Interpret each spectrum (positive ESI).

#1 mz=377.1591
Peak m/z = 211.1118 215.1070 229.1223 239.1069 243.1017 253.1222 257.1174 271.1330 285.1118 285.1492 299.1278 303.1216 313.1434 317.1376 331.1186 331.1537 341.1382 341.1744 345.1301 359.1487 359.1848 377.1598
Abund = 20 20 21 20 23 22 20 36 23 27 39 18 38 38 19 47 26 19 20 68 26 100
ann = [C15H15O+] [C14H15O2+] [C15H17O2+] [C16H15O2+] [C15H15O3+] [C17H17O2+] [C16H17O3+] [C17H19O3+] [C17H17O4+ loss of C3H8O3] [C18H21O3+ loss of C2H4O4] [C18H19O4+ loss of C2H6O3] - [C19H21O4+ loss of CH2O2 + H2O] [C18H21O5+ loss of C2H4O2] [C18H19O6+ loss of C2H6O] [C19H23O5+ loss of CH2O2] [C20H21O5+ loss of 2 H2O] - - [C20H23O6+ loss of H2O] - [precursor]
ID: Composition C20H25O7+; not identified further. RT 14.4 min.

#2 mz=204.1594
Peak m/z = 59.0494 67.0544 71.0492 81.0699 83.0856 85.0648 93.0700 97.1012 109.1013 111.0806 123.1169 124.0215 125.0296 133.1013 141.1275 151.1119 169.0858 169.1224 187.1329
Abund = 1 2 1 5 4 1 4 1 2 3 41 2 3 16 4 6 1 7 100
ann = - - - [C6H9+] [C6H11+] - - - - - [C9H15+ loss of CH7NO3] - - [C10H13+ loss of H9NO3] [C9H17O+ loss of CH5NO2] [C10H15O+ loss of 2 H2O + NH3] - [C10H17O2+ loss of H2O + NH3] [C10H19O3+ loss of NH3]
ID: Composition C10H22NO3+; not identified further. RT 14.4 min.

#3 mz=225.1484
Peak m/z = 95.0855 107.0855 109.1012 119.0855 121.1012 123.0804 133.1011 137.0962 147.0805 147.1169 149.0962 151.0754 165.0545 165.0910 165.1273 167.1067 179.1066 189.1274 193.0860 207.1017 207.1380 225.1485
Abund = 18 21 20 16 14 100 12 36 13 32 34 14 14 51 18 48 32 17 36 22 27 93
ann = [C7H11+] [C8H11+] [C8H13+] [C9H11+] [C9H13+] [C8H11O+] [C10H13+ loss of C3H8O3] [C9H13O+ loss of C4H8O2] [C10H11O+ loss of C3H10O2] [C11H15+ loss of C2H6O3] [C10H13O+ loss of C3H8O2] [C9H11O2+ loss of C4H10O] - [C10H13O2+ loss of C3H8O] [C11H17O+ loss of C2H4O2] [C10H15O2+ loss of C3H6O] [C11H15O2+ loss of C2H6O] [C13H17O+ loss of 2 H2O] - - [C13H19O2+ loss of H2O] [precursor]
ID: Composition C13H21O3+; not identified further. RT 14.4 min.

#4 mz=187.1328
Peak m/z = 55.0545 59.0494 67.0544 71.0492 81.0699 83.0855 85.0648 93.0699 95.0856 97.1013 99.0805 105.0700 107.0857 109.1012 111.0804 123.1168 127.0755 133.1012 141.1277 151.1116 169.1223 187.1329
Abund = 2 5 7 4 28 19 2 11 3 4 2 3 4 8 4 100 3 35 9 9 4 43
ann = - [C3H7O+] [C5H7+] - [C6H9+] [C6H11+] - [C7H9+ loss of C3H10O3] - [C7H13+ loss of C3H6O3] - - - [C8H13+ loss of C2H6O3] - [C9H15+ loss of CH2O2 + H2O] - [C10H13+ loss of 3 H2O] [C9H17O+ loss of CH2O2] [C10H15O+ loss of 2 H2O] [C10H17O2+ loss of H2O] [precursor]
ID: Composition C10H19O3+; not identified further. May be an in-source fragment of scan 2. RT 14.5 min.

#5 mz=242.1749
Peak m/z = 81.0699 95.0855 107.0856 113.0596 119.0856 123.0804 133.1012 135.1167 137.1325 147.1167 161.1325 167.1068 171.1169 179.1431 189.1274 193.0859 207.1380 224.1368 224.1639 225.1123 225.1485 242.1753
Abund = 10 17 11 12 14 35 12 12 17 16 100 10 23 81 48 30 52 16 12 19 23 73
ann = [C6H9+] [C7H11+] [C8H11+] [C6H9O2+] [C9H11+] [C8H11O+] [C10H13+] [C10H15+] [C10H17+] [C11H15+ loss of C2H9NO3] [C12H17+ loss of CH7NO3] [C10H15O2+ loss of C3H9NO] [C13H15+ loss of H9NO3] [C12H19O+ loss of CH5NO2] [C13H17O+ loss of 2 H2O + NH3] - [C13H19O2+ loss of H2O + NH3] - [C13H22NO2+ loss of H2O] - [C13H21O3+ loss of NH3] [precursor]
ID: Composition C13H24NO3+; not identified further. RT 14.5 min.

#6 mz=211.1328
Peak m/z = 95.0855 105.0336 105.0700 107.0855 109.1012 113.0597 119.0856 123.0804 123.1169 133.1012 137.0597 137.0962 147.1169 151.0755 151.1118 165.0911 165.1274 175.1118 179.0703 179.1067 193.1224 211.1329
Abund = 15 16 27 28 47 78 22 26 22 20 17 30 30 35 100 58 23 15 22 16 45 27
ann = [C7H11+] [C7H5O+] [C8H9+] [C8H11+] [C8H13+] [C6H9O2+ loss of C6H10O] [C9H11+ loss of C3H8O3] [C8H11O+ loss of C4H8O2] [C9H15+ loss of C3H4O3] [C10H13+ loss of C2H6O3] [C8H9O2+ loss of C4H10O] [C9H13O+ loss of C3H6O2] [C11H15+ loss of CH2O2 + H2O] [C9H11O2+ loss of C3H8O] [C10H15O+ loss of C2H4O2] [C10H13O2+ loss of C2H6O] [C11H17O+ loss of CH2O2] [C12H15O+ loss of 2 H2O] - [C11H15O2+ loss of CH4O] [C12H17O2+ loss of H2O] [precursor]
ID: Composition C12H19O3+; not identified further. RT 14.5 min.

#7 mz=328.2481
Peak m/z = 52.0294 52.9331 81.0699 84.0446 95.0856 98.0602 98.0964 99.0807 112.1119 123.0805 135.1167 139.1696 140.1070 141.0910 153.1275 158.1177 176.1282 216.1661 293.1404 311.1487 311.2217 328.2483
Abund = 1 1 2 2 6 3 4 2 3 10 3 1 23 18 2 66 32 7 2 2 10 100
ann = - - - - - - - - [C7H14N+] [C8H11O+] [C10H15+] - [C8H14NO+] - - [C8H16NO2+] [C8H18NO3+] - - - - [precursor]
ID: C18H33NO4, [M+H]+: CC(C)CC1NC(=O)CCCCCCCC(C)OC(=O)CC1O or an isomer (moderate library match). RT 14.5 min.

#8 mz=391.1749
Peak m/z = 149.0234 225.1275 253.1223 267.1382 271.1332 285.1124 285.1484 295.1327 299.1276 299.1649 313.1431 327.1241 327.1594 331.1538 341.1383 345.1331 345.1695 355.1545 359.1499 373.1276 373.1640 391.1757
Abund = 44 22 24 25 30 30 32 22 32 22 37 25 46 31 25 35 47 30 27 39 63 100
ann = [C8H5O3+] [C16H17O+] [C17H17O2+] [C18H19O2+] [C17H19O3+] [C17H17O4+] [C18H21O3+] [C19H19O3+ loss of C2H8O4] [C18H19O4+ loss of C3H8O3] [C19H23O3+ loss of C2H4O4] [C19H21O4+ loss of C2H6O3] - [C20H23O4+ loss of CH2O2 + H2O] [C19H23O5+ loss of C2H4O2] [C20H21O5+ loss of CH6O2] [C19H21O6+ loss of C2H6O] [C20H25O5+ loss of CH2O2] [C21H23O5+ loss of 2 H2O] [C20H23O6+ loss of CH4O] - [C21H25O6+ loss of H2O] [precursor]
ID: Likely formula C21H26O7 ([M+H]+, ion C21H27O7+). RT 14.5 min.

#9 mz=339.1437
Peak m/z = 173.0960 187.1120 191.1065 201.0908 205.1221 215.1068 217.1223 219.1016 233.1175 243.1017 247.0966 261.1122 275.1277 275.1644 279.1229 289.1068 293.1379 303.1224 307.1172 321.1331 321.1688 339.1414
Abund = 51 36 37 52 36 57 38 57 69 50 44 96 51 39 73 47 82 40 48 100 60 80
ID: Unassigned. RT 14.5 min.

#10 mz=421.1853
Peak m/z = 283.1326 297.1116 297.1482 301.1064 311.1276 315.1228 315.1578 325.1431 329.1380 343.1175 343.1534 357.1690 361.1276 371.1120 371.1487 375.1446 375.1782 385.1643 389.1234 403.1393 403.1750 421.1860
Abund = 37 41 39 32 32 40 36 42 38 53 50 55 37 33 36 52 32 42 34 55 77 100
ann = [C18H19O3+] - [C19H21O3+] [C17H17O5+] [C19H19O4+] [C18H19O5+] - [C20H21O4+ loss of C2H8O4] [C19H21O5+ loss of C3H8O3] [C19H19O6+ loss of C3H10O2] [C20H23O5+ loss of C2H6O3] [C21H25O5+ loss of CH2O2 + H2O] [C19H21O7+ loss of C3H8O] - [C21H23O6+ loss of CH6O2] [C20H23O7+ loss of C2H6O] - [C22H25O6+ loss of 2 H2O] - - [C22H27O7+ loss of H2O] [precursor]
ID: Likely formula C22H28O8 ([M+H]+, ion C22H29O8+). RT 14.6 min.

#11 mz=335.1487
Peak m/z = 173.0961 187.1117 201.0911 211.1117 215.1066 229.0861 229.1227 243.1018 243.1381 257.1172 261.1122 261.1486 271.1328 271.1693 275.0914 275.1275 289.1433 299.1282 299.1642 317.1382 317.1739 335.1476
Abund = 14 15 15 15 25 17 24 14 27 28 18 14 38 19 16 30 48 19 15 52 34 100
ann = [C12H13O+] [C13H15O+] [C13H13O2+] [C15H15O+] [C14H15O2+] [C14H13O3+] [C15H17O2+] [C15H15O3+ loss of C3H8O3] [C16H19O2+ loss of C2H4O4] [C16H17O3+ loss of C2H6O3] [C15H17O4+ loss of C3H6O2] [C16H21O3+ loss of C2H2O3] [C17H19O3+ loss of CH2O2 + H2O] - [C15H15O5+ loss of C3H8O] [C16H19O4+ loss of C2H4O2] [C17H21O4+ loss of CH2O2] [C18H19O4+ loss of 2 H2O] - [C18H21O5+ loss of H2O] - [precursor]
ID: Composition C18H23O6+; not identified further. RT 14.6 min.

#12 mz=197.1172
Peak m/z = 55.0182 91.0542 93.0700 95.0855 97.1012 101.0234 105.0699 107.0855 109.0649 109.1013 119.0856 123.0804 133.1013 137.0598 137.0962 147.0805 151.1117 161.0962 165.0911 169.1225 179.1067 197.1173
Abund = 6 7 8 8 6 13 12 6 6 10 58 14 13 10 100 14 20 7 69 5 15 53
ann = [C3H3O+] [C7H7+] [C7H9+] [C7H11+] - - [C8H9+ loss of C3H8O3] [C8H11+ loss of C3H6O3] [C7H9O+ loss of C4H8O2] [C8H13+ loss of C3H4O3] [C9H11+ loss of C2H6O3] [C8H11O+ loss of C3H6O2] [C10H13+ loss of CH2O2 + H2O] [C8H9O2+ loss of C3H8O] [C9H13O+ loss of C2H4O2] [C10H11O+ loss of CH6O2] [C10H15O+ loss of CH2O2] [C11H13O+ loss of 2 H2O] [C10H13O2+ loss of CH4O] - [C11H15O2+ loss of H2O] [precursor]
ID: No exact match. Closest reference: Methyl jasmonate, CCC=CCC1C(=O)CCC1CC(=O)OC ([M+H]+ 225.1485), shifted by -28.0313 (-C2H4). Ion C11H17O3+, neutral C11H16O3. The formula is firmer than the structure. RT 14.6 min.

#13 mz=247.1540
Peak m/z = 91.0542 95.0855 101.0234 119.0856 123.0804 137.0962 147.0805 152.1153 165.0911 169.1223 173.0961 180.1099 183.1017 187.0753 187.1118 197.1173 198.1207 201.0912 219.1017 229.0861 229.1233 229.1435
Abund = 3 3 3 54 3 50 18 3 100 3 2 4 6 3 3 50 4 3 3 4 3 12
ann = - - - [C9H11+] - [C9H13O+] [C10H11O+] - [C10H13O2+ loss of C2H10O3] - - - [C10H15O3+ loss of C2H8O2] - - [C11H17O3+ loss of CH6O2] - - - - - [C12H21O4+ loss of H2O]
ID: Likely formula C12H22O5 ([M+H]+, ion C12H23O5+). RT 14.6 min.

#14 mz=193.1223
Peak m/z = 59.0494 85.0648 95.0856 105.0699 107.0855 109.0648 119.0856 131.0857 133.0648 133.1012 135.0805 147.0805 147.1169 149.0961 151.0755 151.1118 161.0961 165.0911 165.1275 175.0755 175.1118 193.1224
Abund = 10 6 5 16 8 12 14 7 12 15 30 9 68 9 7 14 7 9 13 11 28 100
ann = [C3H7O+] [C5H9O+] [C7H11+ loss of C5H6O2] [C8H9+ loss of C4H8O2] [C8H11+ loss of C4H6O2] [C7H9O+ loss of C5H8O] [C9H11+ loss of C3H6O2] [C10H11+ loss of C2H6O2] [C9H9O+ loss of C3H8O] [C10H13+ loss of C2H4O2] [C9H11O+ loss of C3H6O] [C10H11O+ loss of C2H6O] [C11H15+ loss of CH2O2] [C10H13O+ loss of C2H4O] [C9H11O2+ loss of C3H6] [C10H15O+ loss of C2H2O] [C11H13O+ loss of CH4O] [C10H13O2+ loss of C2H4] [C11H17O+ loss of CO] - [C12H15O+ loss of H2O] [precursor]
ID: Composition C12H17O2+; not identified further. RT 14.6 min.

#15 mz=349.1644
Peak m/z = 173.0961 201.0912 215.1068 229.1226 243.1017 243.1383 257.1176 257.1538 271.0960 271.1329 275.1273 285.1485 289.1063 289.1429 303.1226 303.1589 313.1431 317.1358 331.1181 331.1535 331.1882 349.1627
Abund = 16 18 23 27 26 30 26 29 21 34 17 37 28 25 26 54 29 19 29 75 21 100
ann = [C12H13O+] [C13H13O2+] [C14H15O2+] [C15H17O2+] [C15H15O3+] [C16H19O2+] [C16H17O3+ loss of C3H8O3] [C17H21O2+ loss of C2H4O4] [C16H15O4+ loss of C3H10O2] [C17H19O3+ loss of C2H6O3] [C16H19O4+ loss of C3H6O2] [C18H21O3+ loss of CH2O2 + H2O] [C16H17O5+ loss of C3H8O] [C17H21O4+ loss of C2H4O2] [C17H19O5+ loss of C2H6O] [C18H23O4+ loss of CH2O2] [C19H21O4+ loss of 2 H2O] - - [C19H23O5+ loss of H2O] - [precursor]
ID: Likely formula C19H24O6 ([M+H]+, ion C19H25O6+). RT 14.6 min.

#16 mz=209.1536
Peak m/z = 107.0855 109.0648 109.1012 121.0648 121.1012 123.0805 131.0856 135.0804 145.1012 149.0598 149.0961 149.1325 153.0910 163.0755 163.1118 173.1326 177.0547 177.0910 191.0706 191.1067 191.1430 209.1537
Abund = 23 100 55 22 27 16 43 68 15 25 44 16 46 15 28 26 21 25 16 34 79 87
ann = [C8H11+] [C7H9O+] [C8H13+] [C8H9O+ loss of C5H12O] [C9H13+ loss of C4H8O2] [C8H11O+ loss of C5H10O] [C10H11+ loss of C3H10O2] [C9H11O+ loss of C4H10O] [C11H13+ loss of C2H8O2] - [C10H13O+ loss of C3H8O] [C11H17+ loss of C2H4O2] [C9H13O2+ loss of C4H8] - [C11H15O+ loss of C2H6O] [C13H17+ loss of 2 H2O] - - - - [C13H19O+ loss of H2O] [precursor]
ID: Composition C13H21O2+; not identified further. RT 14.6 min.

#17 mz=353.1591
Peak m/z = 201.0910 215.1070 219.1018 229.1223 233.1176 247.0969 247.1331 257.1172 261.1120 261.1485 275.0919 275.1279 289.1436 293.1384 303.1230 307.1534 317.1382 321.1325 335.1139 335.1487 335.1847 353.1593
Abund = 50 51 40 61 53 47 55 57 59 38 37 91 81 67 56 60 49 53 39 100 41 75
ann = [C13H13O2+] [C14H15O2+] [C13H15O3+] [C15H17O2+] [C14H17O3+] [C14H15O4+] [C15H19O3+] [C16H17O3+ loss of C2H8O4] [C15H17O4+ loss of C3H8O3] [C16H21O3+ loss of C2H4O4] [C15H15O5+ loss of C3H10O2] [C16H19O4+ loss of C2H6O3] [C17H21O4+ loss of CH2O2 + H2O] [C16H21O5+ loss of C2H4O2] [C17H19O5+ loss of CH6O2] [C17H23O5+ loss of CH2O2] [C18H21O5+ loss of 2 H2O] [C17H21O6+ loss of CH4O] - [C18H23O6+ loss of H2O] - [precursor]
ID: Likely formula C18H24O7 ([M+H]+, ion C18H25O7+). RT 14.6 min.

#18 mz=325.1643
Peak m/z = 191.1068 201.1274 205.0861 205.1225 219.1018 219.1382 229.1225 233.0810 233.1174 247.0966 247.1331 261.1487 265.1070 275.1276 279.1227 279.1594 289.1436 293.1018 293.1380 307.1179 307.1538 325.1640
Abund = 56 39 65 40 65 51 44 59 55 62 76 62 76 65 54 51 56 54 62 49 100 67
ann = [C12H15O2+] [C14H17O+] [C12H13O3+] [C13H17O2+] [C13H15O3+] [C14H19O2+] [C15H17O2+ loss of C2H8O4] - [C14H17O3+ loss of C3H8O3] [C14H15O4+ loss of C3H10O2] [C15H19O3+ loss of C2H6O3] [C16H21O3+ loss of CH2O2 + H2O] [C14H17O5+ loss of C3H8O] [C16H19O4+ loss of CH6O2] [C15H19O5+ loss of C2H6O] [C16H23O4+ loss of CH2O2] [C17H21O4+ loss of 2 H2O] - [C16H21O5+ loss of CH4O] - [C17H23O5+ loss of H2O] [precursor]
ID: Likely formula C17H24O6 ([M+H]+, ion C17H25O6+). RT 14.7 min.

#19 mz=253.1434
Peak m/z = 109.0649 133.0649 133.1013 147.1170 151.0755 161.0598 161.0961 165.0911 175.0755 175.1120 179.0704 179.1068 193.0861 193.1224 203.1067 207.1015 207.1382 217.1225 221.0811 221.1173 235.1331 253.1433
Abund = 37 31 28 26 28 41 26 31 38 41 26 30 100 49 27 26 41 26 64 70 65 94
ann = [C7H9O+] [C9H9O+] [C10H13+] [C11H15+] [C9H11O2+] - [C11H13O+ loss of C3H8O3] [C10H13O2+ loss of C4H8O2] [C11H11O2+ loss of C3H10O2] [C12H15O+ loss of C2H6O3] [C10H11O3+ loss of C4H10O] [C11H15O2+ loss of C3H6O2] [C11H13O3+ loss of C3H8O] [C12H17O2+ loss of C2H4O2] [C13H15O2+ loss of CH6O2] [C12H15O3+ loss of C2H6O] [C13H19O2+ loss of CH2O2] [C14H17O2+ loss of 2 H2O] - [C13H17O3+ loss of CH4O] [C14H19O3+ loss of H2O] [precursor]
ID: Composition C14H21O4+; not identified further. RT 14.7 min.

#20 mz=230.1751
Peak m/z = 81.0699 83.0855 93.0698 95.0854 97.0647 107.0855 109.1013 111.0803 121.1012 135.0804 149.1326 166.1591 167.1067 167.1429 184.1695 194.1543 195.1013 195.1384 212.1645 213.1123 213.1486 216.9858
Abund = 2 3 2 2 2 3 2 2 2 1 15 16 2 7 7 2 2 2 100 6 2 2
ann = - - - - - - - - - - [C11H17+ loss of CH7NO3] [C11H20N+ loss of CH2O2 + H2O] - [C11H19O+ loss of CH5NO2] [C11H22NO+ loss of CH2O2] - - - [C12H22NO2+ loss of H2O] - - -
ID: Likely formula C12H23NO3 ([M+H]+, ion C12H24NO3+). Class: Fatty Acyls. RT 14.7 min.
Chance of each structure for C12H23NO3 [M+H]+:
  12-amino-12-oxododecanoic acid, NC(=O)CCCCCCCCCCC(=O)O (in silico) (21%)
  other (79%)

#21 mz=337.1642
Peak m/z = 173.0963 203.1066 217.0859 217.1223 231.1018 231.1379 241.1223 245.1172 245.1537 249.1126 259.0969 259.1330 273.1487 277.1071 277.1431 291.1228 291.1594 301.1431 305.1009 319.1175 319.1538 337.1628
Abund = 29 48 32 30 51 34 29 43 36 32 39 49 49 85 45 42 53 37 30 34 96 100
ann = [C12H13O+] [C13H15O2+] [C13H13O3+] [C14H17O2+] [C14H15O3+] [C15H19O2+] [C16H17O2+ loss of C2H8O4] [C15H17O3+ loss of C3H8O3] [C16H21O2+ loss of C2H4O4] [C14H17O4+ loss of C4H8O2] [C15H15O4+ loss of C3H10O2] [C16H19O3+ loss of C2H6O3] [C17H21O3+ loss of CH2O2 + H2O] [C15H17O5+ loss of C3H8O] [C16H21O4+ loss of C2H4O2] [C16H19O5+ loss of C2H6O] [C17H23O4+ loss of CH2O2] [C18H21O4+ loss of 2 H2O] - - [C18H23O5+ loss of H2O] [precursor]
ID: Likely formula C18H24O6 ([M+H]+, ion C18H25O6+). RT 14.7 min.

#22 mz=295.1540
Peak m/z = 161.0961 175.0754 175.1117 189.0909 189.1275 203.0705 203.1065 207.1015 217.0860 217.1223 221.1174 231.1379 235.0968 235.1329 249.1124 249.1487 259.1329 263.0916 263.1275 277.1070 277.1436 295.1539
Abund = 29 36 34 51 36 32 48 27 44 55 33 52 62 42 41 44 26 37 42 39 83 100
ann = [C11H13O+] [C11H11O2+] [C12H15O+] [C12H13O2+] [C13H17O+] - [C13H15O2+ loss of C3H8O3] [C12H15O3+ loss of C4H8O2] [C13H13O3+ loss of C3H10O2] [C14H17O2+ loss of C2H6O3] [C13H17O3+ loss of C3H6O2] [C15H19O2+ loss of CH2O2 + H2O] [C13H15O4+ loss of C3H8O] [C14H19O3+ loss of C2H4O2] [C14H17O4+ loss of C2H6O] [C15H21O3+ loss of CH2O2] [C16H19O3+ loss of 2 H2O] - [C15H19O4+ loss of CH4O] - [C16H21O4+ loss of H2O] [precursor]
ID: Likely formula C16H22O5 ([M+H]+, ion C16H23O5+). RT 14.7 min.

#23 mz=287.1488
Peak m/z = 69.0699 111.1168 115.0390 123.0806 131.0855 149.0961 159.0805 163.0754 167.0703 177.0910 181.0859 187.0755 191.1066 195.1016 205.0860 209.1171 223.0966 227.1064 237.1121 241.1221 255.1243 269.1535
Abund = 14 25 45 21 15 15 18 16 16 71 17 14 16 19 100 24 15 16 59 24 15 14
ann = [C5H9+] [C8H15+] [C5H7O3+] [C8H11O+] [C10H11+] [C10H13O+] [C11H11O+] - [C9H11O3+] [C11H13O2+] [C10H13O3+] [C12H11O2+] [C12H15O2+ loss of C2H8O4] [C11H15O3+ loss of C3H8O3] [C12H13O3+ loss of C2H10O3] [C12H17O3+ loss of C2H6O3] [C12H15O4+ loss of C2H8O2] - [C13H17O4+ loss of CH6O2] - - -
ID: Likely formula C14H22O6 ([M+H]+, ion C14H23O6+). RT 14.7 min.

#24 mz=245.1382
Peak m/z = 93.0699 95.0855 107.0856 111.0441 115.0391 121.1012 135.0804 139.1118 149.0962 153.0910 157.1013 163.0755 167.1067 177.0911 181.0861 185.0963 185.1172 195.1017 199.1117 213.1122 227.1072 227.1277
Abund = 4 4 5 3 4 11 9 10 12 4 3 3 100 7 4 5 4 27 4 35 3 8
ann = [C7H9+] [C7H11+] [C8H11+] - [C5H7O3+] [C9H13+] [C9H11O+] [C9H15O+] [C10H13O+ loss of C2H8O4] - - - [C10H15O2+ loss of C2H6O3] [C11H13O2+ loss of CH8O3] [C10H13O3+ loss of C2H8O2] - - [C11H15O3+ loss of CH6O2] - [C11H17O4+ loss of CH4O] - [C12H19O4+ loss of H2O]
ID: Likely formula C12H20O5 ([M+H]+, ion C12H21O5+). RT 14.8 min.

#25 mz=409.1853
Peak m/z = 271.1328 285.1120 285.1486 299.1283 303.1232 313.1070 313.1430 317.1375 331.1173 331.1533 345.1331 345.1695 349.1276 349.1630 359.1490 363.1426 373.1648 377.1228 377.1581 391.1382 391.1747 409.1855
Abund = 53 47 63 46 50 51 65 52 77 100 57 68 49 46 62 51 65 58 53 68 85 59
ann = [C17H19O3+] - [C18H21O3+] [C18H19O4+] [C17H19O5+] [C18H17O5+ loss of C3H12O3] [C19H21O4+ loss of C2H8O4] - [C18H19O6+ loss of C3H10O2] [C19H23O5+ loss of C2H6O3] [C19H21O6+ loss of C2H8O2] [C20H25O5+ loss of CH2O2 + H2O] [C18H21O7+ loss of C3H8O] - [C20H23O6+ loss of CH6O2] - [C21H25O6+ loss of 2 H2O] - - - [C21H27O7+ loss of H2O] [precursor]
ID: Likely formula C21H28O8 ([M+H]+, ion C21H29O8+). RT 14.8 min.

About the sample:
Source given for the study: environmental samples
Study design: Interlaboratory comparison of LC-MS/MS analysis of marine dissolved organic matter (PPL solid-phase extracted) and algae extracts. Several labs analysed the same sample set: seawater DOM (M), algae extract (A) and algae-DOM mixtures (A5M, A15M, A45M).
Extract: PPL solid-phase extraction
Method: laboratory 24
Material: algae extract 5% in marine DOM
Data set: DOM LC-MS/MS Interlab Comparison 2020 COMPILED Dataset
